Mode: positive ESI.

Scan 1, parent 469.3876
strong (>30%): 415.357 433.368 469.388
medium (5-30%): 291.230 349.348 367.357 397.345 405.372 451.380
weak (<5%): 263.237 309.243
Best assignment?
C28H53O5+; most likely C28H52O5 as [M+H]+. No structure assigned. Estimated probability 0.87. RT 1.5 min.
Assigned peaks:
- 263.237 C18H31O+
- 309.243 C19H33O3+
- 349.348 C24H45O+
- 367.357 C24H47O2+
- 397.345 C28H45O+ (H8O4 lost)
- 405.372 C27H49O2+ (CH2O2 + H2O lost)
- 415.357 C28H47O2+ (3 H2O lost)
- 433.368 C28H49O3+ (2 H2O lost)
- 451.380 C28H51O4+ (H2O lost)
- 469.388 C28H53O5+ (precursor)

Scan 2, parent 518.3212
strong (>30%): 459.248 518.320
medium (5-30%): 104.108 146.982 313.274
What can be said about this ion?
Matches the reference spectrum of LPC 16:0: C24H50NO7P, ion [M+Na]+. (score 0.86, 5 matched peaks). RT 1.7 min.
Assigned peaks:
- 104.108 C5H14NO+
- 146.982 C2H5NaO4P+
- 313.274 C19H37O3+
- 459.248 C21H41NaO7P+ (C3H9N lost)
- 518.320 C24H50NNaO7P+ (precursor)

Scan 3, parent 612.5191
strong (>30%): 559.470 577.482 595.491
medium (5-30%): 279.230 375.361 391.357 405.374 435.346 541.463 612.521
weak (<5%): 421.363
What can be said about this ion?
C36H70NO6+; most likely C36H66O6 as [M+NH4]+. No structure assigned. Estimated probability 0.86. RT 2.1 min.
Assigned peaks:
- 279.230 C18H31O2+
- 375.361 C26H47O+
- 391.357 C26H47O2+
- 405.374 C27H49O2+
- 541.463 C36H61O3+ (H9NO3 lost)
- 559.470 C36H63O4+ (2 H2O + NH3 lost)
- 577.482 C36H65O5+ (H2O + NH3 lost)
- 595.491 C36H67O6+ (NH3 lost)
- 612.521 C36H70NO6+ (precursor)

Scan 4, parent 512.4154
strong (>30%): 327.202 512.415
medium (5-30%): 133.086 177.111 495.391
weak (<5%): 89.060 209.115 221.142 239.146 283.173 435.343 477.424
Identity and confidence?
C26H58NO8+; most likely C26H54O8 as [M+NH4]+. No structure assigned. Estimated probability 0.96. RT 3.4 min.
Structure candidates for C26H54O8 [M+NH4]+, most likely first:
- Dodecylheptaglycol, CCCCCCCCCCCCOCCOCCOCCOCCOCCOCCOCCO 14%
- CCCCCCCCCCC(C)OCCOCCOCCOCCOCCOCCOCCO (in silico) 7%
- CCCCCCCC(CCCC)OCCOCCOCCOCCOCCOCCOCCO 6%
- other 73%
Assigned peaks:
- 89.060 C4H9O2+
- 133.086 C6H13O3+
- 177.111 C8H17O4+
- 327.202 C14H31O8+
- 495.391 C26H55O8+ (NH3 lost)
- 512.415 C26H58NO8+ (precursor)

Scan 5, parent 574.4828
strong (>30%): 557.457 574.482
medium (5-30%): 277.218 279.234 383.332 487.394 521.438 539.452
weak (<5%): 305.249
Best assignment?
Composition C36H64NO4+; not identified further. Estimated probability 0.99. RT 3.7 min.
Structure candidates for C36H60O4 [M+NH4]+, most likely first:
- CCC=CCC=CCC=CCCCCCCCC(=O)OOC(=O)CCCCCCCC=CCC=CCCCCC 7%
- CCC=CCC=CCC=CCCCCCCCC(=O)OC(CCCCCCC=CCC=CCCCCC)C(=O)O 5%
- C=CCCCCC1C=CC(CCCCCCCC(=O)O)C(C=CCCCCCCCC(=O)O)C1CCCCC=C 4%
- other 84%
Assigned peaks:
- 305.249 C20H33O2+
- 383.332 C27H43O+
- 521.438 C36H57O2+ (2 H2O + NH3 lost)
- 557.457 C36H61O4+ (NH3 lost)
- 574.482 C36H64NO4+ (precursor)

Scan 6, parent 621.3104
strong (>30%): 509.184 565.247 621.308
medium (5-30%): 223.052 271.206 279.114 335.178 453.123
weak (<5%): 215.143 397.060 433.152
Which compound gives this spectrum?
C33H51O7P2+; most likely C33H50O7P2 as [M+H]+. No structure assigned. Estimated probability 0.94. RT 4.6 min.
Structure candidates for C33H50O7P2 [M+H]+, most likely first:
- CC(C)(C)c1ccc(OP2OCC3(CO2)COP(=O)(Oc2ccc(C(C)(C)C)cc2C(C)(C)C)OC3)c(C(C)(C)C)c1 30%
- CC(C)(C)c1ccc(OP2(=O)OCC3(CO2)COP(=O)(c2ccc(C(C)(C)C)cc2C(C)(C)C)OC3)c(C(C)(C)C)c1 (in silico) 4%
- other 66%
Assigned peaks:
- 215.143 C15H19O+
- 223.052 C11H12O3P+
- 271.206 C19H27O+
- 279.114 C15H20O3P+
- 397.060 C17H19O7P2+
- 433.152 C19H31O7P2+
- 453.123 C21H27O7P2+
- 509.184 C25H35O7P2+
- 565.247 C29H43O7P2+ (C4H8 lost)
- 621.308 C33H51O7P2+ (precursor)

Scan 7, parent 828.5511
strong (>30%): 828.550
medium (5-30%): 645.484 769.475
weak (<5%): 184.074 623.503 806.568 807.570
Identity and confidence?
C46H80NNaO8P+; most likely C46H80NO8P as [M+Na]+. No structure assigned. Estimated probability 0.91. RT 6.3 min.
Assigned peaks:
- 769.475 C43H71NaO8P+ (C3H9N lost)
- 828.550 C46H80NNaO8P+ (precursor)

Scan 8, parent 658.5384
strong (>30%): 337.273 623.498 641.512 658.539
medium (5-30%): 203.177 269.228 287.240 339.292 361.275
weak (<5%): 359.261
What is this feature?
Composition C41H72NO5+; not identified further. Estimated probability 1.00. RT 7.2 min.
Assigned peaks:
- 269.228 C20H29+
- 337.273 C21H37O3+
- 339.292 C24H37N+•
- 361.275 C23H37O3+
- 641.512 C41H69O5+ (NH3 lost)
- 658.539 C41H72NO5+ (precursor)

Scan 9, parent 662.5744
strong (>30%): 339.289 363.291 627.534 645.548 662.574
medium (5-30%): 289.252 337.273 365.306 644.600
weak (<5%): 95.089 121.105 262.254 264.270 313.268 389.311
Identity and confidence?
DG 18:1_20:3, C41H72O5, [M+NH4]+; diacylglycerol by its class-specific fragments. RT 7.8 min.
Assigned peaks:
- 262.254 C18H32N+
- 264.270 C18H34N+
- 289.252 C20H33O+
- 337.273 C21H37O3+
- 339.289 C21H39O3+
- 363.291 C23H39O3+
- 365.306 C23H41O3+
- 627.534 C41H71O4+ (H2O + NH3 lost)
- 645.548 C41H73O5+ (NH3 lost)
- 662.574 C41H76NO5+ (precursor)

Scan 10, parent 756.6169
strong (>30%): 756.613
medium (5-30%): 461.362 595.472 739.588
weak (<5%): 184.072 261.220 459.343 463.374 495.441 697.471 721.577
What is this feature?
Lipid: TG 44:6 (C47H78O6, [M+NH4]+). RT 8.5 min.
Assigned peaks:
- 261.220 C18H29O+
- 461.362 C29H49O4+
- 495.441 C31H59O4+
- 595.472 C39H63O4+
- 721.577 C47H77O5+ (H2O + NH3 lost)
- 739.588 C47H79O6+ (NH3 lost)
- 756.613 C47H82NO6+ (precursor)

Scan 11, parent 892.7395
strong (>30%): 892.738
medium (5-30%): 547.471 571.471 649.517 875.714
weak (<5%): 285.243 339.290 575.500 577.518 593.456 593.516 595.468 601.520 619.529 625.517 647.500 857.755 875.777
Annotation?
Level 3: TG 54:8 | C57H94O6 | [M+NH4]+. RT 9.8 min.
Assigned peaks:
- 285.243 C17H33O3+
- 339.290 C21H39O3+
- 547.471 C35H63O4+
- 571.471 C37H63O4+
- 577.518 C37H69O4+
- 593.456 C39H61O4+
- 593.516 C37H69O5+
- 601.520 C39H69O4+
- 619.529 C39H71O5+
- 625.517 C41H69O4+
- 647.500 C43H67O4+
- 649.517 C43H69O4+
- 875.714 C57H95O6+ (NH3 lost)
- 892.738 C57H98NO6+ (precursor)

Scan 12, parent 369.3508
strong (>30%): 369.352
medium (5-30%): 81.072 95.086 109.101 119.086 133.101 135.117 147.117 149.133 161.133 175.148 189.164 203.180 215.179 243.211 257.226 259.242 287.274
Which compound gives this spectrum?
Composition C27H45+; not identified further. Estimated probability 1.00. RT 10.7 min.
Assigned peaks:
- 95.086 C7H11+
- 109.101 C8H13+
- 119.086 C9H11+
- 133.101 C10H13+
- 135.117 C10H15+
- 147.117 C11H15+
- 149.133 C11H17+
- 161.133 C12H17+
- 175.148 C13H19+
- 189.164 C14H21+
- 203.180 C15H23+
- 215.179 C16H23+
- 243.211 C18H27+
- 257.226 C19H29+
- 259.242 C19H31+
- 287.274 C21H35+ (C6H10 lost)
- 369.352 C27H45+ (precursor)

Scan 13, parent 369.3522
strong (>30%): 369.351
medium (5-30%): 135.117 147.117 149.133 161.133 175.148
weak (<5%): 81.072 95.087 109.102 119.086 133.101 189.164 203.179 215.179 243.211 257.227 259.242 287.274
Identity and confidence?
Composition C27H45+; not identified further. May be an in-source fragment. Estimated probability 1.00. RT 11.0 min.
Assigned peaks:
- 109.102 C8H13+
- 119.086 C9H11+
- 133.101 C10H13+
- 135.117 C10H15+
- 147.117 C11H15+
- 149.133 C11H17+
- 161.133 C12H17+
- 175.148 C13H19+
- 189.164 C14H21+
- 203.179 C15H23+
- 215.179 C16H23+
- 243.211 C18H27+
- 257.227 C19H29+
- 259.242 C19H31+
- 287.274 C21H35+ (C6H10 lost)
- 369.351 C27H45+ (precursor)

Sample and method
Organism: Homo sapiens
Study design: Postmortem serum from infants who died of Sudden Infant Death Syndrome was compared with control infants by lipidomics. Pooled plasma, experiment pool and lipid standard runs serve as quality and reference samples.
Method: positive mode
Clinical group: control (non-SIDS death)
Material: postmortem serum
Dataset: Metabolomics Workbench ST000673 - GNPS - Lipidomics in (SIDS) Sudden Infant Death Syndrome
Tags: Metabolomics Workbench, ST000673, MS analysis
